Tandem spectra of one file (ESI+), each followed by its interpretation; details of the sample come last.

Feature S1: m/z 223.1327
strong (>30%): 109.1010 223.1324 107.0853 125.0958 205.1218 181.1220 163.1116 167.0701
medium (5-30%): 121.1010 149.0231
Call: The ion is C13H19O3+. Confidence 1.00. Retention 7.8 min.
Fragment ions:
- m/z 107.0853 C8H11+
- m/z 109.1010 C8H13+
- m/z 125.0958 C8H13O+ (C5H6O2 lost)
- m/z 163.1116 C11H15O+ (C2H4O2 lost)
- m/z 167.0701 C9H11O3+ (C4H8 lost)
- m/z 181.1220 C11H17O2+ (C2H2O lost)
- m/z 205.1218 C13H17O2+ (H2O lost)
- m/z 223.1324 C13H19O3+ precursor

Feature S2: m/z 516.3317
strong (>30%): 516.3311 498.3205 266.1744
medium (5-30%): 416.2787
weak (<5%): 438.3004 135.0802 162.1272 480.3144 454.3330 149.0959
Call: The ion is C30H46NO6+. Confidence 1.00. Retention 7.8 min.
Fragment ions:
- m/z 135.0802 C9H11O+
- m/z 149.0959 C10H13O+
- m/z 162.1272 C11H16N+
- m/z 266.1744 C15H24NO3+
- m/z 416.2787 C25H38NO4+
- m/z 438.3004 C28H40NO3+ (C2H6O3 lost)
- m/z 498.3205 C30H44NO5+ (H2O lost)
- m/z 516.3311 C30H46NO6+ precursor

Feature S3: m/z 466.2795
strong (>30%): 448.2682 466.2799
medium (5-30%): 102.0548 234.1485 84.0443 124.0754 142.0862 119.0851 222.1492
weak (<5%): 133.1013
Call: The ion is C25H40NO7+. Confidence 1.00. Retention 7.8 min.
Fragment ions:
- m/z 84.0443 C4H6NO+
- m/z 102.0548 C4H8NO2+
- m/z 119.0851 C9H11+
- m/z 124.0754 C7H10NO+
- m/z 142.0862 C7H12NO2+
- m/z 222.1492 C13H20NO2+
- m/z 234.1485 C14H20NO2+
- m/z 448.2682 C25H38NO6+ (H2O lost)
- m/z 466.2799 C25H40NO7+ precursor

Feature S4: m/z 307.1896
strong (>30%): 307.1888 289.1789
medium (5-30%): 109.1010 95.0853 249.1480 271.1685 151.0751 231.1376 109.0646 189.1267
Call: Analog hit: parthenolide | C=C1C(=O)OC2C1CCC(C)=CCCC1(C)OC21 | [M+H]+ | delta +58.0419 | +C3H6O. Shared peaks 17, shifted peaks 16. Formula C18H26O4, [M+H]+. The formula is firmer than the structure. Retention 7.8 min.
Fragment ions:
- m/z 95.0853 C7H11+
- m/z 109.0646 C7H9O+
- m/z 109.1010 C8H13+
- m/z 151.0751 C9H11O2+
- m/z 189.1267 C13H17O+
- m/z 231.1376 C15H19O2+ (C3H8O2 lost)
- m/z 249.1480 C15H21O3+ (C3H6O lost)
- m/z 271.1685 C18H23O2+ (2 H2O lost)
- m/z 289.1789 C18H25O3+ (H2O lost)
- m/z 307.1888 C18H27O4+ precursor

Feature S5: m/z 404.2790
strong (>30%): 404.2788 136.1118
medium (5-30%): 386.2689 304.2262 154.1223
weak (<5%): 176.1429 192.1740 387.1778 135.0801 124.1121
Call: C24H38NO4+; most likely C24H37NO4 as [M+H]+. No structure assigned. Confidence 0.71. Retention 7.9 min.
Fragment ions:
- m/z 124.1121 C8H14N+
- m/z 135.0801 C9H11O+
- m/z 136.1118 C9H14N+
- m/z 154.1223 C9H16NO+
- m/z 176.1429 C12H18N+
- m/z 192.1740 C13H22N+
- m/z 304.2262 C19H30NO2+
- m/z 386.2689 C24H36NO3+ (H2O lost)
- m/z 404.2788 C24H38NO4+ precursor

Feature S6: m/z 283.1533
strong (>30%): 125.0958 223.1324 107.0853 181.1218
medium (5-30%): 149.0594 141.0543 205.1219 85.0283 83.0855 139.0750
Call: The ion is C15H23O5+. Confidence 1.00. Retention 7.9 min.
Fragment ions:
- m/z 83.0855 C6H11+
- m/z 85.0283 C4H5O2+
- m/z 107.0853 C8H11+
- m/z 125.0958 C8H13O+
- m/z 139.0750 C8H11O2+
- m/z 141.0543 C7H9O3+
- m/z 149.0594 C9H9O2+
- m/z 181.1218 C11H17O2+
- m/z 205.1219 C13H17O2+ (C2H6O3 lost)
- m/z 223.1324 C13H19O3+ (C2H4O2 lost)

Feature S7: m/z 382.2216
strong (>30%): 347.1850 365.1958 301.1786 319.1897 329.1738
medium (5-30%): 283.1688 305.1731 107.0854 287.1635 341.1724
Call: C20H32NO6+; most likely C20H28O6 as [M+NH4]+. No structure assigned. Confidence 0.97. Retention 7.9 min.
Fragment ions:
- m/z 107.0854 C8H11+
- m/z 283.1688 C19H23O2+ (CH9NO4 lost)
- m/z 287.1635 C18H23O3+ (C2H9NO3 lost)
- m/z 301.1786 C19H25O3+ (CH7NO3 lost)
- m/z 305.1731 C18H25O4+ (C2H7NO2 lost)
- m/z 319.1897 C19H27O4+ (CH5NO2 lost)
- m/z 329.1738 C20H25O4+ (2 H2O + NH3 lost)
- m/z 347.1850 C20H27O5+ (H2O + NH3 lost)
- m/z 365.1958 C20H29O6+ (NH3 lost)

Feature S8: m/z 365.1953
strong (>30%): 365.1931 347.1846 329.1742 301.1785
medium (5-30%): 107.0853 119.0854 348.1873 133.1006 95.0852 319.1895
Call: The ion is C20H29O6+. Confidence 1.00. Retention 7.9 min.
Fragment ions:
- m/z 95.0852 C7H11+
- m/z 107.0853 C8H11+
- m/z 119.0854 C9H11+
- m/z 301.1785 C19H25O3+ (CH2O2 + H2O lost)
- m/z 319.1895 C19H27O4+ (CH2O2 lost)
- m/z 329.1742 C20H25O4+ (2 H2O lost)
- m/z 347.1846 C20H27O5+ (H2O lost)
- m/z 365.1931 C20H29O6+ precursor

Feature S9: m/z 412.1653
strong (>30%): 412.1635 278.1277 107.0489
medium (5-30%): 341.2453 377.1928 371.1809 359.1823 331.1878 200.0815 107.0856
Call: [M+H]+ of C25H21N3O3: Coelenteramide, O=C(Cc1ccc(O)cc1)Nc1ncc(-c2ccc(O)cc2)nc1Cc1ccccc1, or an isomer much like it. Confidence 0.94. Retention 7.9 min.
Fragment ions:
- m/z 107.0489 C7H7O+
- m/z 107.0856 C8H11+
- m/z 200.0815 C11H10N3O+
- m/z 278.1277 C17H16N3O+
- m/z 412.1635 C25H22N3O3+ precursor
Structure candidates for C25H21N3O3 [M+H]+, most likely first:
- Coelenteramide, O=C(Cc1ccc(O)cc1)Nc1ncc(-c2ccc(O)cc2)nc1Cc1ccccc1 0.13
- none of these 0.87

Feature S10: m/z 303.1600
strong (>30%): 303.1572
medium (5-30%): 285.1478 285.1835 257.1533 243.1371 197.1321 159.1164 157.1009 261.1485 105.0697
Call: The ion is C18H23O4+. Confidence 1.00. Retention 8.0 min.
Fragment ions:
- m/z 105.0697 C8H9+
- m/z 157.1009 C12H13+
- m/z 159.1164 C12H15+
- m/z 197.1321 C15H17+
- m/z 243.1371 C16H19O2+ (C2H4O2 lost)
- m/z 257.1533 C17H21O2+ (CH2O2 lost)
- m/z 261.1485 C16H21O3+ (C2H2O lost)
- m/z 285.1478 C18H21O3+ (H2O lost)
- m/z 303.1572 C18H23O4+ precursor

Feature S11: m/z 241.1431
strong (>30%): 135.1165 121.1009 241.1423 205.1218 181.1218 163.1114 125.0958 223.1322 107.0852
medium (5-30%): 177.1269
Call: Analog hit: 3-Butylidene-6,7-dihydroxy-4,5,6,7-tetrahydro-2-benzofuran-1(3H)-one | CCC=Cc1oc(O)c2c1CCC(O)C2O | [M+H]+ | delta +16.0313 | +CH4. (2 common, 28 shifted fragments) Likely C13H20O4, observed as [M+H]+. The link is tentative. Retention 8.0 min.
Fragment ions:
- m/z 107.0852 C8H11+
- m/z 125.0958 C8H13O+
- m/z 135.1165 C10H15+
- m/z 163.1114 C11H15O+ (C2H6O3 lost)
- m/z 177.1269 C12H17O+ (CH2O2 + H2O lost)
- m/z 181.1218 C11H17O2+ (C2H4O2 lost)
- m/z 205.1218 C13H17O2+ (2 H2O lost)
- m/z 223.1322 C13H19O3+ (H2O lost)
- m/z 241.1423 C13H21O4+ precursor

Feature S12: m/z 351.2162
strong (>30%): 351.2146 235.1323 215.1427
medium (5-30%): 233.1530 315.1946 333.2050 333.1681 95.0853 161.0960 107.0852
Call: The ion is C20H31O5+. Confidence 1.00. Retention 8.0 min.
Fragment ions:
- m/z 95.0853 C7H11+
- m/z 107.0852 C8H11+
- m/z 161.0960 C11H13O+
- m/z 215.1427 C15H19O+
- m/z 233.1530 C15H21O2+
- m/z 235.1323 C14H19O3+
- m/z 315.1946 C20H27O3+ (2 H2O lost)
- m/z 333.2050 C20H29O4+ (H2O lost)
- m/z 351.2146 C20H31O5+ precursor
